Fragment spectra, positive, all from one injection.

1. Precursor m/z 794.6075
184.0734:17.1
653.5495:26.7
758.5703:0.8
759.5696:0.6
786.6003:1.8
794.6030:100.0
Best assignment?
Level 3: PC O-38:5 | C46H84NO7P | [M+H]+. It comes off at 7.1 min.
Peaks: 794.6030 = C46H85NO7P+ (precursor); 184.0734 = C5H15NO4P+

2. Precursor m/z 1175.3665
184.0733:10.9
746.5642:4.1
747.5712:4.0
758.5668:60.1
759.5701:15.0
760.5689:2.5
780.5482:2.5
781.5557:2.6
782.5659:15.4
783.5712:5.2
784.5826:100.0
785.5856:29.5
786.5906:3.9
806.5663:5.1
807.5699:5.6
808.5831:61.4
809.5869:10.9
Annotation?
No confident match or formula. It comes off at 6.4 min.

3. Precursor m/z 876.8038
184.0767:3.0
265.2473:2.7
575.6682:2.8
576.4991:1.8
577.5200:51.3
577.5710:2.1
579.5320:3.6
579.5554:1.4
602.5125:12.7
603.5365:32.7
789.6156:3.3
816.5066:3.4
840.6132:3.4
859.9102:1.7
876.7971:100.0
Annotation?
triacylglycerol; TG 52:2; C55H102O6; [M+NH4]+. It comes off at 14.5 min.
Peaks: 876.7971 = C55H106NO6+ (precursor); 603.5365 = C39H71O4+; 579.5320 = C37H71O4+; 577.5200 = C37H69O4+; 184.0767 = C12H10NO+

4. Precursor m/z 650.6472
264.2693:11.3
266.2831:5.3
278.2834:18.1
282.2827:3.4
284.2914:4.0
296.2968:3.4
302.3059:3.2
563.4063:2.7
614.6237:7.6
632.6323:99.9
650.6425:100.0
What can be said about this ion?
C42H84NO3+; most likely C42H83NO3 as [M+H]+. No structure assigned. Likely class: Sphingolipids. Confidence 0.92. It comes off at 8.8 min.
Peaks: 650.6425 = C42H84NO3+ (precursor); 632.6323 = C42H82NO2+ (loss of H2O); 614.6237 = C42H80NO+ (loss of 2 H2O); 278.2834 = C19H36N+; 266.2831 = C18H36N+; 264.2693 = C18H34N+

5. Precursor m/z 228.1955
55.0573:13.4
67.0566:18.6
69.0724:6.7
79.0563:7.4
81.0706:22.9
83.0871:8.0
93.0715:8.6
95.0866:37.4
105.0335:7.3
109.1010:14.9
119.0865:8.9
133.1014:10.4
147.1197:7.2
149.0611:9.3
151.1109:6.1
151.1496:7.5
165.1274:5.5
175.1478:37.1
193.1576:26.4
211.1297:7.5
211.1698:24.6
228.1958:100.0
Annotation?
Ion formula C13H26NO2+; adduct and structure open. Likely class: Fatty Acyls. Confidence 1.00. It comes off at 18.3 min.
Peaks: 228.1958 = C13H26NO2+ (precursor); 211.1698 = C13H23O2+ (loss of NH3); 175.1478 = C13H19+ (loss of 2 H2O + NH3); 165.1274 = C11H17O+ (loss of C2H9NO); 133.1014 = C10H13+ (loss of C3H13NO2); 119.0865 = C9H11+ (loss of C4H15NO2); 109.1010 = C8H13+ (loss of C5H13NO2); 95.0866 = C7H11+ (loss of C6H15NO2); 81.0706 = C6H9+ (loss of C7H17NO2)

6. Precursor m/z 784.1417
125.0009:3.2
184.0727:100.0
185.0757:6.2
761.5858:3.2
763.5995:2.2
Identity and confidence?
Not annotated. It comes off at 6.9 min.

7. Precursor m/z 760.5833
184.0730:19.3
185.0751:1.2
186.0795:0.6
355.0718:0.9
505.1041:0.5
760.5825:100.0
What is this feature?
Level 3: PC 34:1 | C42H82NO8P | [M+H]+. It comes off at 16.2 min.
Peaks: 760.5825 = C42H83NO8P+ (precursor); 184.0730 = C5H15NO4P+

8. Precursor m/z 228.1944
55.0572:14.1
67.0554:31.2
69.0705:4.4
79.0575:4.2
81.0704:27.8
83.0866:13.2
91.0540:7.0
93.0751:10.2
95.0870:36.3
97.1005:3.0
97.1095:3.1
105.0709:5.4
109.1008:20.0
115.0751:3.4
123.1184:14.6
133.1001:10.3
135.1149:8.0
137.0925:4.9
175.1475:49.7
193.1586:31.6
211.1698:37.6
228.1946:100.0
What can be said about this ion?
Ion formula C13H26NO2+; adduct and structure open. Confidence 1.00. It comes off at 3.1 min.
Peaks: 228.1946 = C13H26NO2+ (precursor); 211.1698 = C13H23O2+ (loss of NH3); 193.1586 = C13H21O+ (loss of H2O + NH3); 175.1475 = C13H19+ (loss of 2 H2O + NH3); 115.0751 = C6H11O2+ (loss of C7H15N); 109.1008 = C8H13+ (loss of C5H13NO2); 105.0709 = C8H9+ (loss of C5H17NO2); 97.1005 = C7H13+ (loss of C6H13NO2); 91.0540 = C7H7+ (loss of C6H19NO2); 83.0866 = C6H11+ (loss of C7H15NO2); 81.0704 = C6H9+ (loss of C7H17NO2); 69.0705 = C5H9+ (loss of C8H17NO2)

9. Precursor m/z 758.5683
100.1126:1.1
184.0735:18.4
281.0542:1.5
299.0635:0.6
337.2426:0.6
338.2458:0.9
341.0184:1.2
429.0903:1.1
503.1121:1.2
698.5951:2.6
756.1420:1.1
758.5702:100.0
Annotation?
Level 3: PC 34:2 | C42H80NO8P | [M+H]+. It comes off at 9.3 min.
Peaks: 758.5702 = C42H81NO8P+ (precursor); 338.2458 = C16H37NO4P+; 184.0735 = C5H15NO4P+; 100.1126 = C6H14N+

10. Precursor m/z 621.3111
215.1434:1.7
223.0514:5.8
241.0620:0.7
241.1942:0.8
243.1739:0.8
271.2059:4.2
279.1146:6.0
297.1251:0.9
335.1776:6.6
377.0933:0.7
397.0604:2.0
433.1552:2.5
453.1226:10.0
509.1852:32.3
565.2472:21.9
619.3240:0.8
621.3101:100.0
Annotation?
C33H51O7P2+; most likely C33H50O7P2 as [M+H]+. No structure assigned. Likely class: Benzene and substituted derivatives. Confidence 0.94. It comes off at 4.9 min.
Possible structures for C33H50O7P2 [M+H]+ (probability): 30% CC(C)(C)c1ccc(OP2OCC3(CO2)COP(=O)(Oc2ccc(C(C)(C)C)cc2C(C)(C)C)OC3)c(C(C)(C)C)c1; 4% CC(C)(C)c1ccc(OP2(=O)OCC3(CO2)COP(=O)(c2ccc(C(C)(C)C)cc2C(C)(C)C)OC3)c(C(C)(C)C)c1 (in silico); 66% other
Peaks: 621.3101 = C33H51O7P2+ (precursor); 565.2472 = C29H43O7P2+ (loss of C4H8); 509.1852 = C25H35O7P2+ (loss of C8H16); 453.1226 = C21H27O7P2+ (loss of C12H24); 433.1552 = C19H31O7P2+ (loss of C14H20); 397.0604 = C17H19O7P2+; 335.1776 = C19H28O3P+; 279.1146 = C15H20O3P+; 271.2059 = C19H27O+; 223.0514 = C11H12O3P+; 215.1434 = C15H19O+

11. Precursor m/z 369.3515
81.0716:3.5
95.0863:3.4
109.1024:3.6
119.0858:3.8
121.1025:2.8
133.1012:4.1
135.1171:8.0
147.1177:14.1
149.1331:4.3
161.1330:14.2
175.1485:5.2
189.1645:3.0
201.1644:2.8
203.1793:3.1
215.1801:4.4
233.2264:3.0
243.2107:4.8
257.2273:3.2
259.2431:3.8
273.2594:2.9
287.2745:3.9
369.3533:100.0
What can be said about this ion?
Ion formula C27H45+; adduct and structure open. Likely class: Steroids and steroid derivatives. Confidence 1.00. It comes off at 10.6 min.
Peaks: 369.3533 = C27H45+ (precursor); 287.2745 = C21H35+ (loss of C6H10); 273.2594 = C20H33+ (loss of C7H12); 259.2431 = C19H31+ (loss of C8H14); 257.2273 = C19H29+ (loss of C8H16); 243.2107 = C18H27+ (loss of C9H18); 233.2264 = C17H29+ (loss of C10H16); 215.1801 = C16H23+ (loss of C11H22); 203.1793 = C15H23+ (loss of C12H22); 201.1644 = C15H21+ (loss of C12H24); 189.1645 = C14H21+ (loss of C13H24); 175.1485 = C13H19+ (loss of C14H26); 161.1330 = C12H17+; 149.1331 = C11H17+; 147.1177 = C11H15+; 135.1171 = C10H15+; 133.1012 = C10H13+; 119.0858 = C9H11+; 109.1024 = C8H13+; 95.0863 = C7H11+

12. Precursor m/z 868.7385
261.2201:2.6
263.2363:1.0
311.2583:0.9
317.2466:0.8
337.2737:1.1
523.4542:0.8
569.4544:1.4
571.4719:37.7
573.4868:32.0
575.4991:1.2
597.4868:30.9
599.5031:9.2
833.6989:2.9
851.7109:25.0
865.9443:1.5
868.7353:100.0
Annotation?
Level 3: TG 52:6 | C55H94O6 | [M+NH4]+. Only the total of carbons and double bonds is known. It comes off at 9.8 min.
Peaks: 868.7353 = C55H98NO6+ (precursor); 851.7109 = C55H95O6+ (loss of NH3); 833.6989 = C55H93O5+ (loss of H2O + NH3); 599.5031 = C39H67O4+; 597.4868 = C39H65O4+; 573.4868 = C37H65O4+; 571.4719 = C37H63O4+; 261.2201 = C18H29O+

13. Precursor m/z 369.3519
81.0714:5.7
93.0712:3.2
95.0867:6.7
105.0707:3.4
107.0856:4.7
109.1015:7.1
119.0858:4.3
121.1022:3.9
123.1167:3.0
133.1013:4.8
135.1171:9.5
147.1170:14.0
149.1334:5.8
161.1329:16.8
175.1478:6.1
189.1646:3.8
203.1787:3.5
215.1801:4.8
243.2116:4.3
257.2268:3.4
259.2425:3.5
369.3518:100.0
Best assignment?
Ion formula C27H45+; adduct and structure open. Likely class: Steroids and steroid derivatives. Confidence 1.00. It comes off at 11.1 min.
Peaks: 369.3518 = C27H45+ (precursor); 259.2425 = C19H31+ (loss of C8H14); 257.2268 = C19H29+ (loss of C8H16); 243.2116 = C18H27+ (loss of C9H18); 215.1801 = C16H23+ (loss of C11H22); 203.1787 = C15H23+ (loss of C12H22); 189.1646 = C14H21+ (loss of C13H24); 175.1478 = C13H19+ (loss of C14H26); 161.1329 = C12H17+; 149.1334 = C11H17+; 147.1170 = C11H15+; 135.1171 = C10H15+; 133.1013 = C10H13+; 123.1167 = C9H15+; 121.1022 = C9H13+; 119.0858 = C9H11+; 109.1015 = C8H13+; 107.0856 = C8H11+; 105.0707 = C8H9+

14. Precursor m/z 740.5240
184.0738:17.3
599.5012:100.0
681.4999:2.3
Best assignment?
Ion formula C41H75NO8P+; adduct and structure open. Likely class: Glycerophospholipids. Confidence 0.99. It comes off at 6.1 min.
Peaks: 599.5012 = C39H67O4+ (loss of C2H8NO4P); 184.0738 = C5H15NO4P+

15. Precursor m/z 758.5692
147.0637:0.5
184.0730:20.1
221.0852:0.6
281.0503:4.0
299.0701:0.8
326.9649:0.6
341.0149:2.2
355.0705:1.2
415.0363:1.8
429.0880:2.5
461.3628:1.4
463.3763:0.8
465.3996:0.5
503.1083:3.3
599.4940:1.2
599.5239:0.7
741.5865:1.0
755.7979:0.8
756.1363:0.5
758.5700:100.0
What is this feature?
Level 3: PC 34:2 | C42H80NO8P | [M+H]+. It comes off at 8.9 min.
Peaks: 758.5700 = C42H81NO8P+ (precursor); 461.3628 = C29H49O4+; 184.0730 = C5H15NO4P+

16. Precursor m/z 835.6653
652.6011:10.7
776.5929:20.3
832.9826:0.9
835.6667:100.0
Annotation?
Lipid SM 42:2;O2 (C47H93N2O6P, [M+Na]+); chains and positions are not fixed. Confidence 0.95. It comes off at 7.9 min.
Peaks: 835.6667 = C47H93N2NaO6P+ (precursor); 776.5929 = C44H84NNaO6P+ (loss of C3H9N)

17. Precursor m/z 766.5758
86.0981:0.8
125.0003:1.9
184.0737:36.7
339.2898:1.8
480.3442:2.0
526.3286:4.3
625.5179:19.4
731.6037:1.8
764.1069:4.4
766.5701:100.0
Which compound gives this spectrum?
ether phosphatidylcholine; PC O-36:5; C44H80NO7P; [M+H]+. Only the total of carbons and double bonds is known. It comes off at 6.5 min.
Peaks: 766.5701 = C44H81NO7P+ (precursor); 526.3286 = C28H49NO6P+; 480.3442 = C24H51NO6P+; 339.2898 = C21H39O3+; 184.0737 = C5H15NO4P+; 125.0003 = C2H6O4P+

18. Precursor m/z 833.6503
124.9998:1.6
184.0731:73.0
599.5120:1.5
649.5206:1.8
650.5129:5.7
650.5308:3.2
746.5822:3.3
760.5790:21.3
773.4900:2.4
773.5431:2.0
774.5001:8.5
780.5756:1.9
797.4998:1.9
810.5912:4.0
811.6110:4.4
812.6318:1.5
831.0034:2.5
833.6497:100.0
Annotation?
Unknown. It comes off at 6.7 min.

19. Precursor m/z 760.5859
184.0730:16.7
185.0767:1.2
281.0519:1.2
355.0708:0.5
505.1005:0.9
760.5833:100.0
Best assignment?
Lipid: PC 34:1 (C42H82NO8P, [M+H]+). Sum composition; the individual chains are not resolved. It comes off at 16.8 min.
Peaks: 760.5833 = C42H83NO8P+ (precursor); 184.0730 = C5H15NO4P+

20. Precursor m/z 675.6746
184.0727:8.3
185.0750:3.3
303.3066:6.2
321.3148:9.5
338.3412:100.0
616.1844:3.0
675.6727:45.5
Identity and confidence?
Ion formula C44H87N2O2+; adduct and structure open. Confidence 0.98. It comes off at 4.7 min.
Peaks: 675.6727 = C44H87N2O2+ (precursor); 338.3412 = C22H44NO+; 321.3148 = C22H41O+; 303.3066 = C22H39+

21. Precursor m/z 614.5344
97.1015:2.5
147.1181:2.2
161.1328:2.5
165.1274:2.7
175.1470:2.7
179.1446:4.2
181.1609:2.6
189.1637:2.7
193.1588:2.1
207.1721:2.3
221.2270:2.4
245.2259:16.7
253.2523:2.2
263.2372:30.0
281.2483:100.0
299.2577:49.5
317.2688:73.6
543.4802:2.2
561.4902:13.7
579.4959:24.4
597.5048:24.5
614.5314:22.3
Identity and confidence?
C36H72NO6+; most likely C36H68O6 as [M+NH4]+. No structure assigned. Confidence 0.91. It comes off at 2.8 min.
Peaks: 614.5314 = C36H72NO6+ (precursor); 579.4959 = C36H67O5+ (loss of H2O + NH3); 561.4902 = C36H65O4+ (loss of 2 H2O + NH3); 317.2688 = C18H37O4+; 299.2577 = C18H35O3+; 281.2483 = C18H33O2+; 263.2372 = C18H31O+; 245.2259 = C18H29+

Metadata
Run type: pooled QC
Method: reversed phase LC-QTOF
Dataset: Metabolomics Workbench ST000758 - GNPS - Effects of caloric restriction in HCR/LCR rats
